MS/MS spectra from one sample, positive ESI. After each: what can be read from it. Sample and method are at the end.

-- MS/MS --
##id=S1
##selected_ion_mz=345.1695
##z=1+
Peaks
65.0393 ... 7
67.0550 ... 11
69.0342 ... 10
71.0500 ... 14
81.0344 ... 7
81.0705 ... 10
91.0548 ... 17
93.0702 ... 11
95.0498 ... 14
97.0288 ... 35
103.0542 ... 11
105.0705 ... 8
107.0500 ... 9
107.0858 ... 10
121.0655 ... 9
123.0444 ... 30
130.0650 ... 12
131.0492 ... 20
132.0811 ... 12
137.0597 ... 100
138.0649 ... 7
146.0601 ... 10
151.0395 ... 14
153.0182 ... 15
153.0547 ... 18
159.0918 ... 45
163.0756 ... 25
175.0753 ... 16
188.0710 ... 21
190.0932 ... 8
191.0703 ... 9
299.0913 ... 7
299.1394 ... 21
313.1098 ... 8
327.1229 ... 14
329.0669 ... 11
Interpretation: Composition C20H25O5+; not identified further. (p = 1.00). Energy setting: 27.5.
Peak assignments: 65.0393 = C5H5+; 67.0550 = C5H7+; 69.0342 = C4H5O+; 71.0500 = C4H7O+; 81.0344 = C5H5O+; 81.0705 = C6H9+; 91.0548 = C7H7+; 93.0702 = C7H9+; 95.0498 = C6H7O+; 97.0288 = C5H5O2+; 103.0542 = C8H7+; 105.0705 = C8H9+; 107.0500 = C7H7O+; 107.0858 = C8H11+; 121.0655 = C8H9O+; 123.0444 = C7H7O2+; 131.0492 = C9H7O+; 137.0597 = C8H9O2+; 151.0395 = C8H7O3+ loss of C12H18O2; 153.0182 = C7H5O4+ loss of C13H20O; 153.0547 = C8H9O3+ loss of C12H16O2; 163.0756 = C10H11O2+ loss of C10H14O3; 175.0753 = C11H11O2+ loss of C9H14O3; 191.0703 = C11H11O3+ loss of C9H14O2

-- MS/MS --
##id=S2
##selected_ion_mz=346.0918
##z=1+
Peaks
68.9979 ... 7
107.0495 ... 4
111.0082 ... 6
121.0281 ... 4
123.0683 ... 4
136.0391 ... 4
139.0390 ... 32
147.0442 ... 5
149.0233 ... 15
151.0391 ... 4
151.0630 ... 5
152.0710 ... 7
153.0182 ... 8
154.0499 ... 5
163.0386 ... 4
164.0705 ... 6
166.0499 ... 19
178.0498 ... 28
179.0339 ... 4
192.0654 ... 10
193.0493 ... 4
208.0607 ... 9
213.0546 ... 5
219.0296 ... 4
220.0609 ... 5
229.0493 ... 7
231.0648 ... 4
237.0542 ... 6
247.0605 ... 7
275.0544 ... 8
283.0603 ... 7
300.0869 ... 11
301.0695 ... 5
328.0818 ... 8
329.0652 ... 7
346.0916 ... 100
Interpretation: C17H16NO7+; most likely C17H15NO7 as [M+H]+. No structure assigned. (p = 0.84). Energy setting: 27.5.
Structure candidates for C17H15NO7 [M+H]+, most likely first: O=CNC(=Cc1ccc(O)c(O)c1)C(=O)Cc1cc(O)c(O)c(O)c1 (in silico) (0.07); O=CNC(=Cc1cc(O)c(O)cc1O)C(=O)Cc1ccc(O)c(O)c1 (in silico) (0.03); other (0.90)
Peak assignments: 68.9979 = C3HO2+; 107.0495 = C7H7O+; 111.0082 = C5H3O3+; 121.0281 = C7H5O2+; 123.0683 = C7H9NO+•; 136.0391 = C7H6NO2+; 139.0390 = C7H7O3+; 147.0442 = C9H7O2+ loss of C8H9NO5; 149.0233 = C8H5O3+ loss of C9H11NO4; 151.0391 = C8H7O3+ loss of C9H9NO4; 151.0630 = C8H9NO2+•; 152.0710 = C8H10NO2+ loss of C9H6O5; 153.0182 = C7H5O4+ loss of C10H11NO3; 154.0499 = C7H8NO3+ loss of C10H8O4; 163.0386 = C9H7O3+ loss of C8H9NO4; 164.0705 = C9H10NO2+ loss of C8H6O5; 166.0499 = C8H8NO3+ loss of C9H8O4; 178.0498 = C9H8NO3+ loss of C8H8O4; 179.0339 = C9H7O4+ loss of C8H9NO3; 192.0654 = C10H10NO3+ loss of C7H6O4; 193.0493 = C10H9O4+ loss of C7H7NO3; 208.0607 = C10H10NO4+ loss of C7H6O3; 213.0546 = C13H9O3+ loss of C4H7NO4; 219.0296 = C11H7O5+ loss of C6H9NO2; 220.0609 = C11H10NO4+ loss of C6H6O3; 229.0493 = C13H9O4+ loss of C4H7NO3; 231.0648 = C13H11O4+ loss of C4H5NO3; 237.0542 = C15H9O3+ loss of C2H7NO4; 247.0605 = C13H11O5+ loss of C4H5NO2; 275.0544 = C14H11O6+ loss of C3H5NO; 283.0603 = C16H11O5+ loss of CH5NO2; 300.0869 = C16H14NO5+ loss of CH2O2; 328.0818 = C17H14NO6+ loss of H2O; 329.0652 = C17H13O7+ loss of NH3; 346.0916 = C17H16NO7+ precursor

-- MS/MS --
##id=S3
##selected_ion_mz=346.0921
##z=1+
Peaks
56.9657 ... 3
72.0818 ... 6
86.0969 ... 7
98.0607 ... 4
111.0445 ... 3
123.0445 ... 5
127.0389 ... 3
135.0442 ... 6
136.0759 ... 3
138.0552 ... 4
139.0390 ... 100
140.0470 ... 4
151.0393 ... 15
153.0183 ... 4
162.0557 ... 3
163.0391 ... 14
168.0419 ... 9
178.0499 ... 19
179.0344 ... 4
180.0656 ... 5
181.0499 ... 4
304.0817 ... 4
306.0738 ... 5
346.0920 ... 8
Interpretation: C17H16NO7+; most likely C17H15NO7 as [M+H]+. No structure assigned. (p = 0.89). Energy setting: 27.5.
Peak assignments: 123.0445 = C7H7O2+; 135.0442 = C8H7O2+; 138.0552 = C7H8NO2+; 139.0390 = C7H7O3+; 151.0393 = C8H7O3+ loss of C9H9NO4; 163.0391 = C9H7O3+ loss of C8H9NO4; 178.0499 = C9H8NO3+ loss of C8H8O4; 180.0656 = C9H10NO3+ loss of C8H6O4; 181.0499 = C9H9O4+ loss of C8H7NO3; 346.0920 = C17H16NO7+ precursor

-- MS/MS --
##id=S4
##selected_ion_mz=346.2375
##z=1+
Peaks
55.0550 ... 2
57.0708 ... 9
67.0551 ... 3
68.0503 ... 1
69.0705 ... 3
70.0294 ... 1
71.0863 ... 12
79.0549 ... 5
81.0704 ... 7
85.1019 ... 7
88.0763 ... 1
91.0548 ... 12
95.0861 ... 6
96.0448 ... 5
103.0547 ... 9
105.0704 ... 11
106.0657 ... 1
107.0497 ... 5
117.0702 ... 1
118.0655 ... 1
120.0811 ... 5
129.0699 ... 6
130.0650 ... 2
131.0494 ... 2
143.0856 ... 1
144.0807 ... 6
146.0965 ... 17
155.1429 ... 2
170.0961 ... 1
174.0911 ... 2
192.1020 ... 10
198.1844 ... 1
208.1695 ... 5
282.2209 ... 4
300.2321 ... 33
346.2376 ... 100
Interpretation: C21H32NO3+; most likely C21H31NO3 as [M+H]+. No structure assigned. (p = 0.98). Energy setting: 27.5.
Structure candidates for C21H31NO3 [M+H]+, most likely first: CCCCCCCCCC(=O)C=CNC(Cc1ccccc1)C(=O)O (in silico) (0.19); other (0.81)
Peak assignments: 55.0550 = C4H7+; 57.0708 = C4H9+; 67.0551 = C5H7+; 69.0705 = C5H9+; 71.0863 = C5H11+; 79.0549 = C6H7+; 81.0704 = C6H9+; 85.1019 = C6H13+; 88.0763 = C4H10NO+; 91.0548 = C7H7+; 95.0861 = C7H11+; 96.0448 = C5H6NO+; 103.0547 = C8H7+; 105.0704 = C8H9+; 107.0497 = C7H7O+; 120.0811 = C8H10N+; 129.0699 = C10H9+; 130.0650 = C9H8N+; 131.0494 = C9H7O+; 144.0807 = C10H10N+; 146.0965 = C10H12N+; 155.1429 = C10H19O+ loss of C11H13NO2; 174.0911 = C11H12NO+ loss of C10H20O2; 192.1020 = C11H14NO2+ loss of C10H18O; 198.1844 = C12H24NO+ loss of C9H8O2; 208.1695 = C13H22NO+ loss of C8H10O2; 282.2209 = C20H28N+ loss of CH2O2 + H2O; 300.2321 = C20H30NO+ loss of CH2O2; 346.2376 = C21H32NO3+ precursor

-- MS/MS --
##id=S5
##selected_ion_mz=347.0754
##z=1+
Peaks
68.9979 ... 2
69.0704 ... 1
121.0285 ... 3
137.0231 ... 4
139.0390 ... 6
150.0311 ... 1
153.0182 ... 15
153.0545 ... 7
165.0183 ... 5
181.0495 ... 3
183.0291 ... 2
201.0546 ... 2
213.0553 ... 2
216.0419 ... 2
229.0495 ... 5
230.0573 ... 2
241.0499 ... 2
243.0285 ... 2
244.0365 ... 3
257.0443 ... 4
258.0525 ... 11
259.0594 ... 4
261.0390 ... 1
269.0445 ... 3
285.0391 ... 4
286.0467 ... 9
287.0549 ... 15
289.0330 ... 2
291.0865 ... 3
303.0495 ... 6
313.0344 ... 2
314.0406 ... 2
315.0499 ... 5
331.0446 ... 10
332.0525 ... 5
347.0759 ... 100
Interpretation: [M+H]+ of Syringetin (C17H14O8); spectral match. Oc1cc(O)c2c(=O)c(O)c(-c3cc(OC)c(O)c(OC)c3)oc2c1. Compound class: Phenylpropanoids and polyketides > Flavonoids. Energy setting: 27.5.
Peak assignments: 68.9979 = C3HO2+; 121.0285 = C7H5O2+; 137.0231 = C7H5O3+; 139.0390 = C7H7O3+; 153.0182 = C7H5O4+ loss of C10H10O4; 153.0545 = C8H9O3+ (piece *c1cc(OC)c(O)c(OC)c1); 165.0183 = C8H5O4+ loss of C9H10O4; 181.0495 = C9H9O4+ loss of C8H6O4; 183.0291 = C8H7O5+ loss of C9H8O3; 201.0546 = C12H9O3+ loss of C5H6O5; 213.0553 = C13H9O3+ loss of C4H6O5; 216.0419 = C12H8O4+•; 229.0495 = C13H9O4+ loss of C4H6O4; 230.0573 = C13H10O4+•; 241.0499 = C14H9O4+ loss of C3H6O4; 243.0285 = C13H7O5+ loss of C4H8O3; 244.0365 = C13H8O5+•; 257.0443 = C14H9O5+ loss of C3H6O3; 258.0525 = C14H10O5+•; 259.0594 = C14H11O5+ loss of C3H4O3; 261.0390 = C13H9O6+ loss of C4H6O2; 269.0445 = C15H9O5+ loss of C2H6O3; 285.0391 = C15H9O6+ loss of C2H6O2; 286.0467 = C15H10O6+•; 287.0549 = C15H11O6+ loss of C2H4O2; 291.0865 = C15H15O6+ loss of C2O2; 303.0495 = C15H11O7+ loss of C2H4O; 313.0344 = C16H9O7+ loss of CH6O; 315.0499 = C16H11O7+ loss of CH4O; 331.0446 = C16H11O8+ loss of CH4; 332.0525 = C16H12O8+•; 347.0759 = C17H15O8+ precursor

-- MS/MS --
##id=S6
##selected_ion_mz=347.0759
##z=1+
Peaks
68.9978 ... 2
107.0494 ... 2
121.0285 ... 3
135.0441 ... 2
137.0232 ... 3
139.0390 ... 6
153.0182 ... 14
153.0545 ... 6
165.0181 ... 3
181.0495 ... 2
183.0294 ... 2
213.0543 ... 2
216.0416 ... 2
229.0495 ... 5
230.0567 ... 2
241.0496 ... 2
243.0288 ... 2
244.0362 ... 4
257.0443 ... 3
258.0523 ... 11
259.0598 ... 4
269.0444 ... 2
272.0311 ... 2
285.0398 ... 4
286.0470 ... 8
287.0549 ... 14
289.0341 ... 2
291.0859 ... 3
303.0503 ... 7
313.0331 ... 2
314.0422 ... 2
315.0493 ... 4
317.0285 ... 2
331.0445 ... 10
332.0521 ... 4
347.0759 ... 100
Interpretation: Neutral formula C17H14O8 ([M+H]+); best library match Syringetin, SMILES COc1cc(-c2oc3cc(O)cc(O)c3c(=O)c2O)cc(OC)c1O. Compound class: Phenylpropanoids and polyketides / Flavonoids. Energy setting: 27.5.
Peak assignments: 68.9978 = C3HO2+; 121.0285 = C7H5O2+; 137.0232 = C7H5O3+; 139.0390 = C7H7O3+; 153.0182 = C7H5O4+ loss of C10H10O4; 153.0545 = C8H9O3+ (piece *c1cc(OC)c(O)c(OC)c1); 165.0181 = C8H5O4+ loss of C9H10O4; 181.0495 = C9H9O4+ loss of C8H6O4; 183.0294 = C8H7O5+ loss of C9H8O3; 213.0543 = C13H9O3+ loss of C4H6O5; 216.0416 = C12H8O4+•; 229.0495 = C13H9O4+ loss of C4H6O4; 230.0567 = C13H10O4+•; 241.0496 = C14H9O4+ loss of C3H6O4; 243.0288 = C13H7O5+ loss of C4H8O3; 244.0362 = C13H8O5+•; 257.0443 = C14H9O5+ loss of C3H6O3; 258.0523 = C14H10O5+•; 259.0598 = C14H11O5+ loss of C3H4O3; 269.0444 = C15H9O5+ loss of C2H6O3; 285.0398 = C15H9O6+ loss of C2H6O2; 286.0470 = C15H10O6+•; 287.0549 = C15H11O6+ loss of C2H4O2; 289.0341 = C14H9O7+ loss of C3H6O; 291.0859 = C15H15O6+ loss of C2O2; 303.0503 = C15H11O7+ loss of C2H4O; 314.0422 = C16H10O7+•; 315.0493 = C16H11O7+ loss of CH4O; 331.0445 = C16H11O8+ loss of CH4; 332.0521 = C16H12O8+•; 347.0759 = C17H15O8+ precursor

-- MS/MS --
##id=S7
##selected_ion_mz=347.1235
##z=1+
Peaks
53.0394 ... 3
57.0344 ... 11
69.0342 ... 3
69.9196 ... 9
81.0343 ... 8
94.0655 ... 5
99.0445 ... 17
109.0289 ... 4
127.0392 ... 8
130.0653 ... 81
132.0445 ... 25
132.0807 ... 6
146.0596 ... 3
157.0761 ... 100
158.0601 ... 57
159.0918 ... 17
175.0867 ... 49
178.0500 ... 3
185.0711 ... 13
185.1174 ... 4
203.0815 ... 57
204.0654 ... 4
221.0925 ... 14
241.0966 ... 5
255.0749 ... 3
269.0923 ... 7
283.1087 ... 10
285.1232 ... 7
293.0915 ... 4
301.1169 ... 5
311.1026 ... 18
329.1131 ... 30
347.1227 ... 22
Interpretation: C17H19N2O6+; most likely C17H18N2O6 as [M+H]+. No structure assigned. (p = 0.84). Energy setting: 27.5.
Peak assignments: 57.0344 = C3H5O+; 81.0343 = C5H5O+; 94.0655 = C6H8N+; 99.0445 = C5H7O2+; 127.0392 = C6H7O3+; 130.0653 = C9H8N+; 132.0445 = C8H6NO+; 132.0807 = C9H10N+; 157.0761 = C10H9N2+ loss of C7H10O6; 158.0601 = C10H8NO+ loss of C7H11NO5; 159.0918 = C10H11N2+ loss of C7H8O6; 175.0867 = C10H11N2O+ loss of C7H8O5; 185.0711 = C11H9N2O+ loss of C6H10O5; 203.0815 = C11H11N2O2+ loss of C6H8O4; 221.0925 = C11H13N2O3+ loss of C6H6O3; 241.0966 = C14H13N2O2+ loss of C3H6O4; 269.0923 = C15H13N2O3+ loss of C2H6O3; 283.1087 = C16H15N2O3+ loss of CH2O2 + H2O; 285.1232 = C16H17N2O3+ loss of CH2O3; 311.1026 = C17H15N2O4+ loss of 2 H2O; 329.1131 = C17H17N2O5+ loss of H2O; 347.1227 = C17H19N2O6+ precursor

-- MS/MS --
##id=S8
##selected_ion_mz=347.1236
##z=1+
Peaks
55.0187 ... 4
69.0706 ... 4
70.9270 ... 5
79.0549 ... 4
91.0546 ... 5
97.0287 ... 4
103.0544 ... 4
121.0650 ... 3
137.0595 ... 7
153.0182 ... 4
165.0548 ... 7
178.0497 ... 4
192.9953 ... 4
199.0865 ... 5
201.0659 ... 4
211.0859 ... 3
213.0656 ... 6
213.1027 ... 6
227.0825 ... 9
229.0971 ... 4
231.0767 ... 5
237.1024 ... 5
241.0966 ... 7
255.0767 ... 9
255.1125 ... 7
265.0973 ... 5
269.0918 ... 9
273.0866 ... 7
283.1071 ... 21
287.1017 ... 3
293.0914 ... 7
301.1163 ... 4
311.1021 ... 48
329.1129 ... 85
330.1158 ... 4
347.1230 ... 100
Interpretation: C17H19N2O6+; most likely C17H18N2O6 as [M+H]+. No structure assigned. (p = 0.85). Energy setting: 27.5.
Structure candidates for C17H18N2O6 [M+H]+, most likely first: O=Cc1cc(CCC(=O)O)c(Cc2[nH]c(C=O)cc2CCC(=O)O)[nH]1 (0.20); other (0.80)
Peak assignments: 55.0187 = C3H3O+; 69.0706 = C5H9+; 79.0549 = C6H7+; 91.0546 = C7H7+; 97.0287 = C5H5O2+; 103.0544 = C8H7+; 137.0595 = C8H9O2+; 153.0182 = C7H5O4+ loss of C10H14N2O2; 165.0548 = C9H9O3+ loss of C8H10N2O3; 178.0497 = C9H8NO3+ loss of C8H11NO3; 199.0865 = C12H11N2O+ loss of C5H8O5; 201.0659 = C11H9N2O2+ loss of C6H10O4; 213.0656 = C12H9N2O2+ loss of C5H10O4; 213.1027 = C13H13N2O+ loss of C4H6O5; 227.0825 = C13H11N2O2+ loss of C4H8O4; 229.0971 = C13H13N2O2+ loss of C4H6O4; 231.0767 = C12H11N2O3+ loss of C5H8O3; 237.1024 = C15H13N2O+ loss of C2H6O5; 241.0966 = C14H13N2O2+ loss of C3H6O4; 255.0767 = C14H11N2O3+ loss of C3H8O3; 255.1125 = C15H15N2O2+ loss of C2H4O4; 265.0973 = C16H13N2O2+ loss of CH6O4; 269.0918 = C15H13N2O3+ loss of C2H6O3; 273.0866 = C14H13N2O4+ loss of C3H6O2; 283.1071 = C16H15N2O3+ loss of CH2O2 + H2O; 293.0914 = C17H13N2O3+ loss of 3 H2O; 311.1021 = C17H15N2O4+ loss of 2 H2O; 329.1129 = C17H17N2O5+ loss of H2O; 347.1230 = C17H19N2O6+ precursor

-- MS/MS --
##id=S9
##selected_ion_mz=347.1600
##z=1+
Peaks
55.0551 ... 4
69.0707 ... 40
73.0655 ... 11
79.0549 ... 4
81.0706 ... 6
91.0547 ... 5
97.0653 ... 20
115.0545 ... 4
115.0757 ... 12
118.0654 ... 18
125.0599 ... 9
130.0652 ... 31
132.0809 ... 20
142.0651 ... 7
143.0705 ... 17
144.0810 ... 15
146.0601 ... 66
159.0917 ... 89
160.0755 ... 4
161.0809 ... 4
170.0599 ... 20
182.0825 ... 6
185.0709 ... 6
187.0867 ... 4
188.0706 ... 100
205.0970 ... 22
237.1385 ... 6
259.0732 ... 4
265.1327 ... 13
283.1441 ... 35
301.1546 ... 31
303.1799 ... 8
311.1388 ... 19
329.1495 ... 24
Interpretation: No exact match. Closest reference: 2-(3-carboxypropanoylamino)-3-indol-3-ylpropanoic acid, O=C(O)CCC(=O)NC(Cc1c[nH]c2ccccc12)C(=O)O ([M+H]+ 305.1132), shifted by +42.0470 (+C3H6). (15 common, 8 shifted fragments) Formula C18H22N2O5, [M+H]+. Treat the relationship as a lead only. Energy setting: 27.5.
Peak assignments: 91.0547 = C7H7+; 97.0653 = C6H9O+; 115.0545 = C9H7+; 115.0757 = C6H11O2+; 118.0654 = C8H8N+; 130.0652 = C9H8N+; 132.0809 = C9H10N+; 142.0651 = C10H8N+; 143.0705 = C7H11O3+; 144.0810 = C10H10N+; 146.0601 = C9H8NO+; 159.0917 = C10H11N2+ loss of C8H12O5; 160.0755 = C10H10NO+ loss of C8H13NO4; 170.0599 = C11H8NO+ loss of C7H15NO4; 187.0867 = C11H11N2O+ loss of C7H12O4; 188.0706 = C11H10NO2+ loss of C7H13NO3; 205.0970 = C11H13N2O2+ loss of C7H10O3; 237.1385 = C16H17N2+ loss of C2H6O5; 283.1441 = C17H19N2O2+ loss of CH2O2 + H2O; 301.1546 = C17H21N2O3+ loss of CH2O2; 311.1388 = C18H19N2O3+ loss of 2 H2O; 329.1495 = C18H21N2O4+ loss of H2O

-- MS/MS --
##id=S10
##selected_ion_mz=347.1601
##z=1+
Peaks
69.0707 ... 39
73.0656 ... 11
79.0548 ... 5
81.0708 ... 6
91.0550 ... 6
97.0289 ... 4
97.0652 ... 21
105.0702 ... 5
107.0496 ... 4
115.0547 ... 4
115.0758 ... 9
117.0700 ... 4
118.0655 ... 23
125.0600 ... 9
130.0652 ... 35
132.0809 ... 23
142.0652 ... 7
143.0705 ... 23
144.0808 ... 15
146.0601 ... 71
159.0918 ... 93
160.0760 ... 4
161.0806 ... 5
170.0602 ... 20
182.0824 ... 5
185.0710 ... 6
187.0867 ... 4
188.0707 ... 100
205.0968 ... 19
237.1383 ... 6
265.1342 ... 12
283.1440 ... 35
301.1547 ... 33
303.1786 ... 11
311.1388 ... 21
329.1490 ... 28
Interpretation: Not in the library, but it fragments like 2-(3-carboxypropanoylamino)-3-indol-3-ylpropanoic acid (O=C(O)CCC(=O)NC(Cc1c[nH]c2ccccc12)C(=O)O) offset by +42.0470 = +C3H6. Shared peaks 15, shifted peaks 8. Formula C18H22N2O5, [M+H]+. The scaffold is a hypothesis. Energy setting: 27.5.
Peak assignments: 91.0550 = C7H7+; 97.0652 = C6H9O+; 115.0547 = C9H7+; 115.0758 = C6H11O2+; 117.0700 = C9H9+; 118.0655 = C8H8N+; 130.0652 = C9H8N+; 132.0809 = C9H10N+; 142.0652 = C10H8N+; 143.0705 = C7H11O3+; 144.0808 = C10H10N+; 146.0601 = C9H8NO+; 159.0918 = C10H11N2+ loss of C8H12O5; 160.0760 = C10H10NO+ loss of C8H13NO4; 170.0602 = C11H8NO+ loss of C7H15NO4; 187.0867 = C11H11N2O+ loss of C7H12O4; 188.0707 = C11H10NO2+ loss of C7H13NO3; 205.0968 = C11H13N2O2+ loss of C7H10O3; 237.1383 = C16H17N2+ loss of C2H6O5; 265.1342 = C17H17N2O+ loss of CH6O4; 283.1440 = C17H19N2O2+ loss of CH2O2 + H2O; 301.1547 = C17H21N2O3+ loss of CH2O2; 311.1388 = C18H19N2O3+ loss of 2 H2O; 329.1490 = C18H21N2O4+ loss of H2O

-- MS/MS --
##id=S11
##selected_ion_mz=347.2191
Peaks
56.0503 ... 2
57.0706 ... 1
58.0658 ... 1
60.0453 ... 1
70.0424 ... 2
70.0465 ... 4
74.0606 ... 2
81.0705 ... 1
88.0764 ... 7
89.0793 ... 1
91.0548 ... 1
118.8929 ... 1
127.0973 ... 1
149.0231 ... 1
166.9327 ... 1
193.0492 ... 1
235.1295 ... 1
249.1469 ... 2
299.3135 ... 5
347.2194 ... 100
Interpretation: Unknown. Energy setting: 27.5.

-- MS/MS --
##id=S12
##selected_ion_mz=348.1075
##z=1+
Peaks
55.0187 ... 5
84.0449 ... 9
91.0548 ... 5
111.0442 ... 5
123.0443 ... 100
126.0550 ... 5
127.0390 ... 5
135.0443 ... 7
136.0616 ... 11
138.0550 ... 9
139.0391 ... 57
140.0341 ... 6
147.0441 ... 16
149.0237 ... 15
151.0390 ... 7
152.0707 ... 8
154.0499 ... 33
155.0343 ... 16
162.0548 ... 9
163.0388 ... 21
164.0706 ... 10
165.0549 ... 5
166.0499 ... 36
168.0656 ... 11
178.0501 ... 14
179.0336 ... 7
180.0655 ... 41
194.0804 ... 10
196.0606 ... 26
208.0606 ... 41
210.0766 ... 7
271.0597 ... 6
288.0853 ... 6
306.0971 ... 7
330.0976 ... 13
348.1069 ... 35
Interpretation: C17H18NO7+; most likely C17H17NO7 as [M+H]+. No structure assigned. (p = 0.92). Energy setting: 27.5.
Peak assignments: 55.0187 = C3H3O+; 84.0449 = C4H6NO+; 91.0548 = C7H7+; 111.0442 = C6H7O2+; 123.0443 = C7H7O2+; 126.0550 = C6H8NO2+; 127.0390 = C6H7O3+; 135.0443 = C8H7O2+; 138.0550 = C7H8NO2+; 139.0391 = C7H7O3+; 140.0341 = C6H6NO3+; 147.0441 = C9H7O2+; 149.0237 = C8H5O3+ loss of C9H13NO4; 151.0390 = C8H7O3+ loss of C9H11NO4; 152.0707 = C8H10NO2+ loss of C9H8O5; 154.0499 = C7H8NO3+ loss of C10H10O4; 155.0343 = C7H7O4+ loss of C10H11NO3; 162.0548 = C9H8NO2+ loss of C8H10O5; 163.0388 = C9H7O3+ loss of C8H11NO4; 164.0706 = C9H10NO2+ loss of C8H8O5; 165.0549 = C9H9O3+ loss of C8H9NO4; 166.0499 = C8H8NO3+ loss of C9H10O4; 168.0656 = C8H10NO3+ loss of C9H8O4; 178.0501 = C9H8NO3+ loss of C8H10O4; 179.0336 = C9H7O4+ loss of C8H11NO3; 180.0655 = C9H10NO3+ loss of C8H8O4; 194.0804 = C10H12NO3+ loss of C7H6O4; 196.0606 = C9H10NO4+ loss of C8H8O3; 208.0606 = C10H10NO4+ loss of C7H8O3; 210.0766 = C10H12NO4+ loss of C7H6O3; 271.0597 = C15H11O5+ loss of C2H7NO2; 306.0971 = C15H16NO6+ loss of C2H2O; 330.0976 = C17H16NO6+ loss of H2O; 348.1069 = C17H18NO7+ precursor

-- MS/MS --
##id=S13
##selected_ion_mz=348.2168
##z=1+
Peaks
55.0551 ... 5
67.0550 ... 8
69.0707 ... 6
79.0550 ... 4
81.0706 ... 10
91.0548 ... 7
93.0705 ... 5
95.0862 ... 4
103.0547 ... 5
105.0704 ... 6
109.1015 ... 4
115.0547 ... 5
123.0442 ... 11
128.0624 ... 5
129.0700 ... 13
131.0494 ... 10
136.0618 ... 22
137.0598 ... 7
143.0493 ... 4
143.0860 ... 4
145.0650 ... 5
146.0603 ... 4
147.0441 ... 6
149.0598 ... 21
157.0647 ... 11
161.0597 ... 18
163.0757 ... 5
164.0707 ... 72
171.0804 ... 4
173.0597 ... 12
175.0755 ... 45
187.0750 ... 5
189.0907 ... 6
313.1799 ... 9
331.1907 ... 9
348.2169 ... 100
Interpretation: Composition C20H30NO4+; not identified further. (p = 0.98). Energy setting: 27.5.
Peak assignments: 55.0551 = C4H7+; 67.0550 = C5H7+; 69.0707 = C5H9+; 79.0550 = C6H7+; 81.0706 = C6H9+; 91.0548 = C7H7+; 93.0705 = C7H9+; 95.0862 = C7H11+; 103.0547 = C8H7+; 105.0704 = C8H9+; 109.1015 = C8H13+; 115.0547 = C9H7+; 123.0442 = C7H7O2+; 129.0700 = C10H9+; 131.0494 = C9H7O+; 137.0598 = C8H9O2+; 143.0493 = C10H7O+; 143.0860 = C11H11+; 145.0650 = C10H9O+; 146.0603 = C9H8NO+; 147.0441 = C9H7O2+; 149.0598 = C9H9O2+ loss of C11H21NO2; 157.0647 = C11H9O+ loss of C9H21NO3; 161.0597 = C10H9O2+ loss of C10H21NO2; 163.0757 = C10H11O2+ loss of C10H19NO2; 164.0707 = C9H10NO2+ loss of C11H20O2; 171.0804 = C12H11O+ loss of C8H19NO3; 173.0597 = C11H9O2+ loss of C9H21NO2; 175.0755 = C11H11O2+ loss of C9H19NO2; 187.0750 = C12H11O2+ loss of C8H19NO2; 189.0907 = C12H13O2+ loss of C8H17NO2; 313.1799 = C20H25O3+ loss of H2O + NH3; 331.1907 = C20H27O4+ loss of NH3; 348.2169 = C20H30NO4+ precursor

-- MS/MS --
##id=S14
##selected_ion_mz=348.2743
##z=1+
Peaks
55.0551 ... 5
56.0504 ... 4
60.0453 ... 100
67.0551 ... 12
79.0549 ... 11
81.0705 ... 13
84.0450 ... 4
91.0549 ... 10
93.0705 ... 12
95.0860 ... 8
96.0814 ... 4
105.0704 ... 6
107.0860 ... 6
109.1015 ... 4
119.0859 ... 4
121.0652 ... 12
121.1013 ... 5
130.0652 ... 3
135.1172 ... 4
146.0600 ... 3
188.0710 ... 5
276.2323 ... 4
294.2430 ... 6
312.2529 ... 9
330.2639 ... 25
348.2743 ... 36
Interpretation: C18H38NO5+; most likely C18H37NO5 as [M+H]+. No structure assigned. (p = 0.97). Energy setting: 27.5.
Peak assignments: 55.0551 = C4H7+; 56.0504 = C3H6N+; 60.0453 = C2H6NO+; 67.0551 = C5H7+; 79.0549 = C6H7+; 81.0705 = C6H9+; 84.0450 = C4H6NO+; 91.0549 = C7H7+; 93.0705 = C7H9+; 95.0860 = C7H11+; 105.0704 = C8H9+; 107.0860 = C8H11+; 121.0652 = C8H9O+; 121.1013 = C9H13+; 135.1172 = C10H15+; 294.2430 = C18H32NO2+ loss of 3 H2O; 312.2529 = C18H34NO3+ loss of 2 H2O; 330.2639 = C18H36NO4+ loss of H2O; 348.2743 = C18H38NO5+ precursor

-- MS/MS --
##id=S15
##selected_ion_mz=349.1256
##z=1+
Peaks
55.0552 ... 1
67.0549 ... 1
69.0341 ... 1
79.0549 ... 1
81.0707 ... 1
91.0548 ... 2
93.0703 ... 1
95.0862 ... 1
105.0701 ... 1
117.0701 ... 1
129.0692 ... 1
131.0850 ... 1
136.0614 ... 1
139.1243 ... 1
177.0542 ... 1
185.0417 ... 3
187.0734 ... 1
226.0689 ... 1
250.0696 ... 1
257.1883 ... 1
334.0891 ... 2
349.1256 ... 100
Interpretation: Composition C16H22NaO7+; not identified further. (p = 0.90). Energy setting: 27.5.
Peak assignments: 55.0552 = C4H7+; 67.0549 = C5H7+; 69.0341 = C4H5O+; 79.0549 = C6H7+; 81.0707 = C6H9+; 91.0548 = C7H7+; 93.0703 = C7H9+; 95.0862 = C7H11+; 105.0701 = C8H9+; 117.0701 = C9H9+; 129.0692 = C10H9+; 131.0850 = C10H11+; 177.0542 = C10H9O3+ loss of C6H13NaO4; 185.0417 = C6H10NaO5+ loss of C10H12O2; 187.0734 = C10H12NaO2+ loss of C6H10O5; 349.1256 = C16H22NaO7+ precursor

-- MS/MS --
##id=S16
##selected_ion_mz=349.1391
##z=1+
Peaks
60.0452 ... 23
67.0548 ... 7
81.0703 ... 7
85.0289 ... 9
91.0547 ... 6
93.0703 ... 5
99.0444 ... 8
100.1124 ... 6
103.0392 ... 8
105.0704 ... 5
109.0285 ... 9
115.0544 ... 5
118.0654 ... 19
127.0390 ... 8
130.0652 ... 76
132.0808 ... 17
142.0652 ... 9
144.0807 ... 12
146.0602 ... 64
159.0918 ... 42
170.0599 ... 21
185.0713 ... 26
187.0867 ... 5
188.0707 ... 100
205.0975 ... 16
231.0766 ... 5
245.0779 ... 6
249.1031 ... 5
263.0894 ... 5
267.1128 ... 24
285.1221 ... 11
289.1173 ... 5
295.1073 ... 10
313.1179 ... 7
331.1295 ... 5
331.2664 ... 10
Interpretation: C17H21N2O6+; most likely C17H20N2O6 as [M+H]+. No structure assigned. Class: Carboxylic acids and derivatives. (p = 0.99). Energy setting: 27.5.
Structure candidates for C17H20N2O6 [M+H]+, most likely first: CC(O)(CC(=O)O)CC(=O)NC(Cc1c[nH]c2ccccc12)C(=O)O (0.44); other (0.56)
Peak assignments: 60.0452 = C2H6NO+; 67.0548 = C5H7+; 81.0703 = C6H9+; 85.0289 = C4H5O2+; 91.0547 = C7H7+; 93.0703 = C7H9+; 99.0444 = C5H7O2+; 100.1124 = C6H14N+; 103.0392 = C4H7O3+; 105.0704 = C8H9+; 109.0285 = C6H5O2+; 115.0544 = C9H7+; 118.0654 = C8H8N+; 127.0390 = C6H7O3+; 130.0652 = C9H8N+; 132.0808 = C9H10N+; 142.0652 = C10H8N+; 144.0807 = C10H10N+; 146.0602 = C9H8NO+; 159.0918 = C10H11N2+ loss of C7H10O6; 170.0599 = C11H8NO+ loss of C6H13NO5; 185.0713 = C11H9N2O+ loss of C6H12O5; 187.0867 = C11H11N2O+ loss of C6H10O5; 188.0707 = C11H10NO2+ loss of C6H11NO4; 205.0975 = C11H13N2O2+ loss of C6H8O4; 231.0766 = C12H11N2O3+ loss of C5H10O3; 249.1031 = C16H13N2O+ loss of CH8O5; 267.1128 = C16H15N2O2+ loss of CH6O4; 295.1073 = C17H15N2O3+ loss of 3 H2O; 313.1179 = C17H17N2O4+ loss of 2 H2O; 331.1295 = C17H19N2O5+ loss of H2O

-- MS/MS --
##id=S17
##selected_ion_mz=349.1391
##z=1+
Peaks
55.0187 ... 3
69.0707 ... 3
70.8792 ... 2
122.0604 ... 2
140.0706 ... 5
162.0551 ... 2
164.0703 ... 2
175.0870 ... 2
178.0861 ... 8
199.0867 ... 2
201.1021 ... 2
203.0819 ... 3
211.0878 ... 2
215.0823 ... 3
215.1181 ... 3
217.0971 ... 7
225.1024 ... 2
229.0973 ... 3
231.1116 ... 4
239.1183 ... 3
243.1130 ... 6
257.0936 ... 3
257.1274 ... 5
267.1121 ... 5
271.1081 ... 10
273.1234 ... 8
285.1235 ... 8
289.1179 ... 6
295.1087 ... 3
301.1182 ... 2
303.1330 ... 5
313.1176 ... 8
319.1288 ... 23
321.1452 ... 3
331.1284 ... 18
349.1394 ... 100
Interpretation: C17H21N2O6+; most likely C17H20N2O6 as [M+H]+. No structure assigned. (p = 0.78). Energy setting: 27.5.
Peak assignments: 55.0187 = C3H3O+; 69.0707 = C5H9+; 122.0604 = C7H8NO+; 140.0706 = C7H10NO2+; 162.0551 = C9H8NO2+ loss of C8H13NO4; 164.0703 = C9H10NO2+ loss of C8H11NO4; 175.0870 = C10H11N2O+ loss of C7H10O5; 178.0861 = C10H12NO2+ loss of C7H9NO4; 199.0867 = C12H11N2O+ loss of C5H10O5; 201.1021 = C12H13N2O+ loss of C5H8O5; 203.0819 = C11H11N2O2+ loss of C6H10O4; 215.0823 = C12H11N2O2+ loss of C5H10O4; 215.1181 = C13H15N2O+ loss of C4H6O5; 217.0971 = C12H13N2O2+ loss of C5H8O4; 225.1024 = C14H13N2O+ loss of C3H8O5; 229.0973 = C13H13N2O2+ loss of C4H8O4; 239.1183 = C15H15N2O+ loss of C2H6O5; 243.1130 = C14H15N2O2+ loss of C3H6O4; 267.1121 = C16H15N2O2+ loss of CH6O4; 271.1081 = C15H15N2O3+ loss of C2H6O3; 273.1234 = C15H17N2O3+ loss of C2H4O3; 285.1235 = C16H17N2O3+ loss of CH2O2 + H2O; 289.1179 = C15H17N2O4+ loss of C2H4O2; 295.1087 = C17H15N2O3+ loss of 3 H2O; 301.1182 = C16H17N2O4+ loss of CH4O2; 313.1176 = C17H17N2O4+ loss of 2 H2O; 319.1288 = C16H19N2O5+ loss of CH2O; 321.1452 = C16H21N2O5+ loss of CO; 331.1284 = C17H19N2O5+ loss of H2O; 349.1394 = C17H21N2O6+ precursor

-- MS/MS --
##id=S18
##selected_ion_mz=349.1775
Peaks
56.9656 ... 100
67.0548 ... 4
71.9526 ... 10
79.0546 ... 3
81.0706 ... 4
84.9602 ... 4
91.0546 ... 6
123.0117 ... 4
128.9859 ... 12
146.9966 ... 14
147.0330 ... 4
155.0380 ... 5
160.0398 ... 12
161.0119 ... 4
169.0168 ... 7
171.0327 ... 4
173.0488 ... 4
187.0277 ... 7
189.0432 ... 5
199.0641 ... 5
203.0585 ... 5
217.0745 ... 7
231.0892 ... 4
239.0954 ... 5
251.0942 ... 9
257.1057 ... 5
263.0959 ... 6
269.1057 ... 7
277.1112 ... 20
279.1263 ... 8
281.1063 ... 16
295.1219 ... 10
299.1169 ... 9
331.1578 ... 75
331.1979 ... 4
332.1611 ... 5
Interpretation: Not annotated. Energy setting: 27.5.

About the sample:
Species named by the depositors: Indigofera bungeana
Instrument: Q Exactive
Study: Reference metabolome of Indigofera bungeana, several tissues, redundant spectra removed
